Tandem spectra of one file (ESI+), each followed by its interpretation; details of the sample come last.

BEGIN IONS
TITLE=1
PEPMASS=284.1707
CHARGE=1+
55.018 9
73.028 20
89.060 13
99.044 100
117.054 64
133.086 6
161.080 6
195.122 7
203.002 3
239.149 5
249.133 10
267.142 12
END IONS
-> Ion C11H26NO7+, likely [M+NH4]+ of C11H22O7; structure open. tR 3.4 min.
Peaks:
- 55.018: C3H3O+
- 73.028: C3H5O2+
- 89.060: C4H9O2+
- 99.044: C5H7O2+
- 117.054: C5H9O3+
- 133.086: C6H13O3+
- 195.122: C8H19O5+
- 239.149: C10H23O6+
- 249.133: C11H21O6+
- 267.142: C11H23O7+
Possible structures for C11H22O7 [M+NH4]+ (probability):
- O=C(O)CCOCCOCCOCCOCCO (in silico) 0.10
- O=C(CCOCCOCCOCCO)OCCO (in silico) 0.05
- other 0.85

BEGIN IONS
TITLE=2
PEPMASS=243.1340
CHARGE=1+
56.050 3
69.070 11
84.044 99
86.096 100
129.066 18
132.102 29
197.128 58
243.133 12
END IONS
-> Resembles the [M+H]+ spectrum of Pyroglutamylvaline (CC(C)C(NC(=O)C1CCC(=O)N1)C(=O)O, m/z 229.1183); the precursor differs by +CH2. Likely C11H18N2O4, observed as [M+H]+. Likely change: one more CH2 (methylated form or homolog). Treat the relationship as a lead only. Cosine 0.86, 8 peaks. tR 3.7 min.
Peaks:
- 56.050: C3H6N+
- 69.070: C5H9+
- 84.044: C4H6NO+
- 86.096: C5H12N+
- 129.066: C5H9N2O2+
- 132.102: C6H14NO2+
- 197.128: C10H17N2O2+
- 243.133: C11H19N2O4+ (precursor)

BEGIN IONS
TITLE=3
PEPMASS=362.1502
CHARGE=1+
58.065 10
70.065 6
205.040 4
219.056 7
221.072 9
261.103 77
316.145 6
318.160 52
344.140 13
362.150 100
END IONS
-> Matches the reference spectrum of Levofloxacin. Formula C18H20FN3O4, ion [M+H]+, structure CC1COc2c(N3CCN(C)CC3)c(F)cc3c(=O)c(C(=O)O)cn1c23. Class: Organoheterocyclic compounds > Quinolines and derivatives. tR 3.7 min.
Peaks:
- 58.065: C3H8N+
- 70.065: C4H8N+
- 205.040: C10H6FN2O2+
- 219.056: C11H8FN2O2+
- 221.072: C11H10FN2O2+
- 316.145: C17H19FN3O2+
- 318.160: C17H21FN3O2+
- 344.140: C18H19FN3O3+
- 362.150: C18H21FN3O4+ (precursor)

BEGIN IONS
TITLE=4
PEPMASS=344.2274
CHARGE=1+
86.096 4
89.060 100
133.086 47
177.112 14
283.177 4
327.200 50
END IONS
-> C14H30O8, seen as [M+NH4]+; assigned to heptaethylene glycol, OCCOCCOCCOCCOCCOCCOCCO. Likely class: Organooxygen compounds. tR 3.7 min.
Peaks:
- 89.060: C4H9O2+ from *CCOCCO
- 133.086: C6H13O3+ from *CCOCCOCCO
- 177.112: C8H17O4+ from *CCOCCOCCOCCO
- 327.200: C14H31O8+
Possible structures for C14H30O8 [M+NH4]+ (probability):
- heptaethylene glycol, OCCOCCOCCOCCOCCOCCOCCO 0.96
- other 0.04

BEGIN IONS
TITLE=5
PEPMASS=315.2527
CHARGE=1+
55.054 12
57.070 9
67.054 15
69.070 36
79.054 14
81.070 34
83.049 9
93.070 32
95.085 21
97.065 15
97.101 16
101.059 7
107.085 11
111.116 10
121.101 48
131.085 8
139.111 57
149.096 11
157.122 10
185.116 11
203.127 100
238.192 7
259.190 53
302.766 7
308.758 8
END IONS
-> Dibutyl sebacate, C18H34O4, [M+H]+, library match (level 2). SMILES CCCCOC(=O)CCCCCCCCC(=O)OCCCC. Belongs to Lipids and lipid-like molecules > Fatty Acyls. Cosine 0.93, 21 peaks. tR 3.9 min.
Peaks:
- 55.054: C4H7+
- 57.070: C4H9+ from *CCCC
- 67.054: C5H7+
- 69.070: C5H9+
- 79.054: C6H7+
- 81.070: C6H9+
- 83.049: C5H7O+
- 93.070: C7H9+
- 95.085: C7H11+
- 97.065: C6H9O+
- 97.101: C7H13+
- 107.085: C8H11+
- 111.116: C8H15+
- 121.101: C9H13+
- 131.085: C10H11+
- 139.111: C9H15O+
- 149.096: C10H13O+
- 157.122: C9H17O2+ from *CCCCC(=O)OCCCC
- 185.116: C10H17O3+
- 203.127: C10H19O4+
- 259.190: C14H27O4+ from *OC(=O)CCCCCCCCC(=O)OCCCC

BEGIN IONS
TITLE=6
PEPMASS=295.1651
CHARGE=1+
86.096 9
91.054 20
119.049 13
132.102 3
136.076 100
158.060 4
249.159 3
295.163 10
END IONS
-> [M+H]+ of C15H22N2O4: H-Tyr-Leu-OH, CC(C)CC(NC(=O)C(N)Cc1ccc(O)cc1)C(=O)O, or an isomer much like it. Likely class: Carboxylic acids and derivatives. tR 3.3 min.
Peaks:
- 86.096: C5H12N+
- 91.054: C7H7+
- 119.049: C8H7O+
- 136.076: C8H10NO+
- 295.163: C15H23N2O4+ (precursor)
Possible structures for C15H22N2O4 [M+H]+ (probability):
- H-Tyr-Leu-OH, CC(C)CC(NC(=O)C(N)Cc1ccc(O)cc1)C(=O)O 0.40
- H-Tyr-Ile-OH, CCC(C)C(NC(=O)C(N)Cc1ccc(O)cc1)C(=O)O 0.09
- other 0.51

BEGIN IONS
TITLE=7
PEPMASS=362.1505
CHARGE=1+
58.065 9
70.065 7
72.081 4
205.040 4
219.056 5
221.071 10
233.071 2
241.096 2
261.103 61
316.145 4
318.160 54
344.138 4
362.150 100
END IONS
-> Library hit: Levofloxacin; C18H20FN3O4; [M+H]+; CC1COc2c(N3CCN(C)CC3)c(F)cc3c(=O)c(C(=O)O)cn1c23. tR 3.8 min.
Peaks:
- 58.065: C3H8N+
- 70.065: C4H8N+
- 72.081: C4H10N+
- 205.040: C10H6FN2O2+
- 219.056: C11H8FN2O2+
- 221.071: C11H10FN2O2+
- 241.096: C14H13N2O2+
- 316.145: C17H19FN3O2+
- 318.160: C17H21FN3O2+
- 344.138: C18H19FN3O3+
- 362.150: C18H21FN3O4+ (precursor)

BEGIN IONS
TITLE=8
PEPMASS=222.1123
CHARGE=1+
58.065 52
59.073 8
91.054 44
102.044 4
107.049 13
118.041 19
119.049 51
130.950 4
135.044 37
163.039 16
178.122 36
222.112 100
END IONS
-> Ion formula C12H16NO3+; adduct and structure open. tR 3.9 min.
Peaks:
- 58.065: C3H8N+
- 91.054: C7H7+
- 107.049: C7H7O+
- 118.041: C8H6O+•
- 119.049: C8H7O+
- 135.044: C8H7O2+
- 163.039: C9H7O3+
- 178.122: C11H16NO+
- 222.112: C12H16NO3+ (precursor)

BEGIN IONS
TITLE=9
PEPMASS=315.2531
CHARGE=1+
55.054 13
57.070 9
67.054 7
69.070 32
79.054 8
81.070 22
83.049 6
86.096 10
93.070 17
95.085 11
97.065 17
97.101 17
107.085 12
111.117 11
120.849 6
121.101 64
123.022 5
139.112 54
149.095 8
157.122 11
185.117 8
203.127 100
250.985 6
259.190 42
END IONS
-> [M+H]+ of Dibutyl sebacate (C18H34O4); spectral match. CCCCOC(=O)CCCCCCCCC(=O)OCCCC. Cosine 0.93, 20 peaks. tR 3.4 min.
Peaks:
- 55.054: C4H7+
- 57.070: C4H9+ from *CCCC
- 67.054: C5H7+
- 69.070: C5H9+
- 79.054: C6H7+
- 81.070: C6H9+
- 83.049: C5H7O+
- 93.070: C7H9+
- 95.085: C7H11+
- 97.065: C6H9O+
- 97.101: C7H13+
- 107.085: C8H11+
- 111.117: C8H15+
- 121.101: C9H13+
- 139.112: C9H15O+
- 149.095: C10H13O+
- 157.122: C9H17O2+ from *CCCCC(=O)OCCCC
- 185.117: C10H17O3+
- 203.127: C10H19O4+
- 259.190: C14H27O4+ from *OC(=O)CCCCCCCCC(=O)OCCCC

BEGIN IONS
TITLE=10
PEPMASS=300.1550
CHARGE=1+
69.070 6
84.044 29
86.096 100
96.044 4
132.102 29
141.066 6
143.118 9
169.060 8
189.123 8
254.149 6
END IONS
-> Ion C13H22N3O5+, likely [M+H]+ of C13H21N3O5; structure open. tR 3.7 min.
Peaks:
- 69.070: C5H9+
- 84.044: C4H6NO+
- 86.096: C5H12N+
- 132.102: C6H14NO2+
- 141.066: C6H9N2O2+
- 143.118: C7H15N2O+
- 169.060: C7H9N2O3+
- 189.123: C8H17N2O3+
- 254.149: C12H20N3O3+
Possible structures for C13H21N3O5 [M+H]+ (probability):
- CC(C)CC(NC(=O)CNC(=O)C1CCC(=O)N1)C(=O)O (in silico) 0.15
- other 0.85

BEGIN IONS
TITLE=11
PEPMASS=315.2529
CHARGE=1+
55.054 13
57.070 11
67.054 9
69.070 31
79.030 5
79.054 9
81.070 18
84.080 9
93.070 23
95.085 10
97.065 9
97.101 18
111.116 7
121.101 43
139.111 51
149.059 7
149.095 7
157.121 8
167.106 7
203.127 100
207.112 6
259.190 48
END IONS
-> [M+H]+, C18H34O4, CCCCOC(=O)CCCCCCCCC(=O)OCCCC, Dibutyl sebacate [level 2]. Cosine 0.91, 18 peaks. tR 3.6 min.
Peaks:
- 55.054: C4H7+
- 57.070: C4H9+ from *CCCC
- 67.054: C5H7+
- 69.070: C5H9+
- 79.054: C6H7+
- 81.070: C6H9+
- 93.070: C7H9+
- 95.085: C7H11+
- 97.065: C6H9O+
- 97.101: C7H13+
- 111.116: C8H15+
- 121.101: C9H13+
- 139.111: C9H15O+
- 149.095: C10H13O+
- 157.121: C9H17O2+ from *CCCCC(=O)OCCCC
- 167.106: C10H15O2+
- 203.127: C10H19O4+
- 259.190: C14H27O4+ from *OC(=O)CCCCCCCCC(=O)OCCCC

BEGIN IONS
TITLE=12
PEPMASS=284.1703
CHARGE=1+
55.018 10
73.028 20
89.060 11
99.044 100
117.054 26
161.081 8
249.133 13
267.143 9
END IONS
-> Ion formula C11H26NO7+; adduct and structure open. tR 3.4 min.
Peaks:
- 55.018: C3H3O+
- 73.028: C3H5O2+
- 89.060: C4H9O2+
- 99.044: C5H7O2+
- 117.054: C5H9O3+
- 249.133: C11H21O6+
- 267.143: C11H23O7+

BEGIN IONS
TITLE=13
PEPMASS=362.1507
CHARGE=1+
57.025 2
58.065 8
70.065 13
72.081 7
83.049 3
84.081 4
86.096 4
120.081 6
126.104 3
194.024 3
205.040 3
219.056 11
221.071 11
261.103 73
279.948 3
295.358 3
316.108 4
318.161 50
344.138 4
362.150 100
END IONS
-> Level 3: C18H20FN3O4 | [M+H]+ | Levofloxacin or isomer | CC1COc2c(N3CCN(C)CC3)c(F)cc3c(=O)c(C(=O)O)cn1c23. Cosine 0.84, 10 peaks. tR 3.9 min.
Peaks:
- 58.065: C3H8N+
- 70.065: C4H8N+
- 72.081: C4H10N+
- 84.081: C5H10N+
- 205.040: C10H6FN2O2+
- 219.056: C11H8FN2O2+
- 221.071: C11H10FN2O2+
- 318.161: C17H21FN3O2+
- 362.150: C18H21FN3O4+ (precursor)

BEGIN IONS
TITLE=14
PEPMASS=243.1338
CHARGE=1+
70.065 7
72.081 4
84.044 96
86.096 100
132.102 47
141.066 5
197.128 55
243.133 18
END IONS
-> Ion formula C11H19N2O4+; adduct and structure open. Likely class: Carboxylic acids and derivatives. tR 3.9 min.
Peaks:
- 70.065: C4H8N+
- 84.044: C4H6NO+
- 86.096: C5H12N+
- 132.102: C6H14NO2+
- 141.066: C6H9N2O2+
- 197.128: C10H17N2O2+
- 243.133: C11H19N2O4+ (precursor)

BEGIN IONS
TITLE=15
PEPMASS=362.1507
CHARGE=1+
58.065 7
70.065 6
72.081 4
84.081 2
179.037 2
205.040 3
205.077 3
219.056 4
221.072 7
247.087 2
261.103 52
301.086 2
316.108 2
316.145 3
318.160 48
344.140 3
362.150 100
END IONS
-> Level 2: Levofloxacin | C18H20FN3O4 | [M+H]+ | CC1COc2c(N3CCN(C)CC3)c(F)cc3c(=O)c(C(=O)O)cn1c23. Belongs to Organoheterocyclic compounds > Quinolines and derivatives. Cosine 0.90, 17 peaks. tR 3.8 min.
Peaks:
- 58.065: C3H8N+
- 70.065: C4H8N+
- 72.081: C4H10N+
- 84.081: C5H10N+
- 205.040: C10H6FN2O2+
- 205.077: C11H10FN2O+
- 219.056: C11H8FN2O2+
- 221.072: C11H10FN2O2+
- 316.145: C17H19FN3O2+
- 318.160: C17H21FN3O2+
- 362.150: C18H21FN3O4+ (precursor)

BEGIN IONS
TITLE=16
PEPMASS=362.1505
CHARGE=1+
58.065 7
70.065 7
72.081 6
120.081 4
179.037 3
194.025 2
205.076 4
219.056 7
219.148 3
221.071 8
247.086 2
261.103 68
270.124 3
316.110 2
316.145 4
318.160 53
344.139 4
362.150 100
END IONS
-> Neutral formula C18H20FN3O4 ([M+H]+); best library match Levofloxacin, SMILES CC1COc2c(N3CCN(C)CC3)c(F)cc3c(=O)c(C(=O)O)cn1c23. Compound class: Quinolines and derivatives. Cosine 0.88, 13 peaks. tR 3.9 min.
Peaks:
- 58.065: C3H8N+
- 70.065: C4H8N+
- 72.081: C4H10N+
- 194.025: C9H5FNO3+
- 205.076: C11H10FN2O+
- 219.056: C11H8FN2O2+
- 221.071: C11H10FN2O2+
- 316.145: C17H19FN3O2+
- 318.160: C17H21FN3O2+
- 362.150: C18H21FN3O4+ (precursor)

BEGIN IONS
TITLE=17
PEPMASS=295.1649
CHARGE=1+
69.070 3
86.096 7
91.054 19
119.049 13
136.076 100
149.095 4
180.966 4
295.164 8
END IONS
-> [M+H]+ of C15H22N2O4: H-Tyr-Leu-OH, CC(C)CC(NC(=O)C(N)Cc1ccc(O)cc1)C(=O)O, or an isomer much like it. Likely class: Carboxylic acids and derivatives. tR 3.3 min.
Peaks:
- 86.096: C5H12N+
- 91.054: C7H7+
- 119.049: C8H7O+
- 136.076: C8H10NO+
- 295.164: C15H23N2O4+ (precursor)
Possible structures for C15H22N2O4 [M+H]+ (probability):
- H-Tyr-Leu-OH, CC(C)CC(NC(=O)C(N)Cc1ccc(O)cc1)C(=O)O 0.40
- H-Tyr-Ile-OH, CCC(C)C(NC(=O)C(N)Cc1ccc(O)cc1)C(=O)O 0.09
- other 0.51

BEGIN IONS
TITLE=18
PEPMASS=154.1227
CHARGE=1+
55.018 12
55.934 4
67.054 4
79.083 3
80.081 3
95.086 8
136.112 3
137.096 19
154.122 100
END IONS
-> Ion formula C9H16NO+; adduct and structure open. May be an in-source fragment. tR 3.3 min.
Peaks:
- 55.018: C3H3O+
- 67.054: C5H7+
- 95.086: C7H11+
- 136.112: C9H14N+
- 137.096: C9H13O+
- 154.122: C9H16NO+ (precursor)

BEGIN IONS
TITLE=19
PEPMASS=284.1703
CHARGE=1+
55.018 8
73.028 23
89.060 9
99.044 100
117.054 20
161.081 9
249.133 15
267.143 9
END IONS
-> Ion formula C11H26NO7+; adduct and structure open. tR 3.5 min.
Peaks:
- 55.018: C3H3O+
- 73.028: C3H5O2+
- 89.060: C4H9O2+
- 99.044: C5H7O2+
- 117.054: C5H9O3+
- 249.133: C11H21O6+
- 267.143: C11H23O7+

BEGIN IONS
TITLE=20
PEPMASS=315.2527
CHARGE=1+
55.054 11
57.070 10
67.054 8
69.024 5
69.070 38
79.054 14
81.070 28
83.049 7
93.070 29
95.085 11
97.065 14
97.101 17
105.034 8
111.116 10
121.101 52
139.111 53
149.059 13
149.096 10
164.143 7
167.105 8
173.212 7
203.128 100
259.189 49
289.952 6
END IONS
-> [M+H]+, C18H34O4, O=C(CCCCCCCCC(=O)OCCCC)OCCCC, Dibutyl sebacate [level 2]. Compound class: Lipids and lipid-like molecules > Fatty Acyls. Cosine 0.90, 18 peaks. tR 3.8 min.
Peaks:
- 55.054: C4H7+
- 57.070: C4H9+ from *CCCC
- 67.054: C5H7+
- 69.070: C5H9+
- 79.054: C6H7+
- 81.070: C6H9+
- 83.049: C5H7O+
- 93.070: C7H9+
- 95.085: C7H11+
- 97.065: C6H9O+
- 97.101: C7H13+
- 111.116: C8H15+
- 121.101: C9H13+
- 139.111: C9H15O+
- 149.096: C10H13O+
- 167.105: C10H15O2+
- 203.128: C10H19O4+
- 259.189: C14H27O4+ from *OC(=O)CCCCCCCCC(=O)OCCCC

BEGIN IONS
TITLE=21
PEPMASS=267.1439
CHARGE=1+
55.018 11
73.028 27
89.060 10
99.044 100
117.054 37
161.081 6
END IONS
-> Ion C11H23O7+, likely [M+H]+ of C11H22O7; structure open. tR 3.5 min.
Peaks:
- 55.018: C3H3O+
- 73.028: C3H5O2+
- 89.060: C4H9O2+
- 99.044: C5H7O2+
- 117.054: C5H9O3+
- 161.081: C7H13O4+
Possible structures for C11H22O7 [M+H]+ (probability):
- O=C(O)CCOCCOCCOCCOCCO (in silico) 0.04
- O=C(CCO)OCCOCCOCCOCCO (in silico) 0.03
- O=C(CCOCCO)OCCOCCOCCO (in silico) 0.03
- other 0.90

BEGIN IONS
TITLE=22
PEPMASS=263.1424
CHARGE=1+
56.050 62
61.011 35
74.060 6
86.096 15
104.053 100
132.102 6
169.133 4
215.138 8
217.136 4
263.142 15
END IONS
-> Ion C11H23N2O3S+, likely [M+H]+ of C11H22N2O3S; structure open. tR 3.4 min.
Peaks:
- 56.050: C3H6N+
- 61.011: C2H5S+
- 74.060: C3H8NO+
- 86.096: C5H12N+
- 104.053: C4H10NS+
- 132.102: C6H14NO2+
- 169.133: C9H17N2O+
- 215.138: C10H19N2O3+
- 263.142: C11H23N2O3S+ (precursor)
Possible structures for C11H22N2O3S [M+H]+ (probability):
- methionylisoleucine, CCC(C)C(NC(=O)C(N)CCSC)C(=O)O 0.42
- Met-Leu, CSCCC(N)C(=O)NC(CC(C)C)C(=O)O 0.17
- other 0.41

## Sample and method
Organism or sample type: Homo sapiens
Instrument: Q Exactive
Sample: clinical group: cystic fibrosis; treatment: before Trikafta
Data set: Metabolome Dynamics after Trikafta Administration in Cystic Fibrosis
